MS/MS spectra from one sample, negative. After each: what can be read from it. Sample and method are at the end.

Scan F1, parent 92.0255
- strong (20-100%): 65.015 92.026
Composition C4H2N3-; not identified further. Possibly formed in the source. (p = 0.99). It comes off at 1934 s. Collision energy 37.

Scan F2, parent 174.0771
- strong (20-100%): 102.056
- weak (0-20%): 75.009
Fragments: 102.056 C4H8NO2-, 75.009 C2H3O3-. Ion C7H12NO4-, likely [M-H]- of C7H13NO4; structure open. (p = 0.98). It comes off at 1937 s. Collision energy 37.

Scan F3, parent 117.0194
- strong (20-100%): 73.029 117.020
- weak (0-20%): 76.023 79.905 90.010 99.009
Main product ions: 99.009 C4H3O3-, 73.029 C3H5O2-. Ion C4H5O4-, likely [M-H]- of C4H6O4; structure open. (p = 0.99). It comes off at 1939 s. Collision energy 37.
Ranked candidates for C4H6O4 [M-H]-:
- Succinic acid, O=C(O)CCC(=O)O, p=30%
- Methylmalonic acid, CC(C(=O)O)C(=O)O, p=4%
- not listed, p=66%

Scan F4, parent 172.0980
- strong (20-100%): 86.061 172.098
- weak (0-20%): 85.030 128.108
Assigned ions: 86.061 C4H8NO-, 85.030 C4H5O2-. Composition C8H14NO3-; not identified further. (p = 0.98). It comes off at 1943 s. Collision energy 37.

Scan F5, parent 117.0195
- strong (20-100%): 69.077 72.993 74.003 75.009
Assigned ions: 75.009 C2H3O3-, 72.993 C2HO3-. Composition C4H5O4-; not identified further. (p = 0.98). It comes off at 1947 s. Collision energy 37.
Ranked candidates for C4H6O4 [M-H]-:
- 4-hydroxyoxetane-2-carboxylic acid, O=C(O)C1CC(O)O1, p=17%
- 2-acetyloxyacetic acid, CC(=O)OCC(=O)O, p=6%
- Erythronolactone, O=C1OCC(O)C1O, p=4%
- not listed, p=73%

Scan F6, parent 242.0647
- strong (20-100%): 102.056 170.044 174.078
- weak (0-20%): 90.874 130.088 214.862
Ion C8H13NNaO6-, likely [M-H+HCOONa]- of C7H13NO4; structure open. Another ion of the same compound would help confirm this. (p = 0.92). It comes off at 1951 s. Collision energy 37.

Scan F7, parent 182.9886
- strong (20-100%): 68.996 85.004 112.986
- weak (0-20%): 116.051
Fragment formulas: 112.986 C2F3O2-, 68.996 CF3-. Composition C3HF6O2-; not identified further. (p = 0.97). It comes off at 1957 s. Collision energy 37.

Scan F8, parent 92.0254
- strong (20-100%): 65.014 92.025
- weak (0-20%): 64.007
Composition C4H2N3-; not identified further. Possibly formed in the source. (p = 1.00). It comes off at 1959 s. Collision energy 37.

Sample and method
Source: Mus musculus
MS platform: Thermo Q Exactive Plus Orbitrap
Treatment: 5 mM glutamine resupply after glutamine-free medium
Time: 60 min after glutamine
Material: primary hepatocytes
Genotype: GLS2 knockout
Sample: chromatography: Other; HILICpak VT50 2D column (150 mm x 2.0 mm, 5 µm particle size, Shodex, Japan)
Project: GLS2KO vs WT mouse hepatocytes
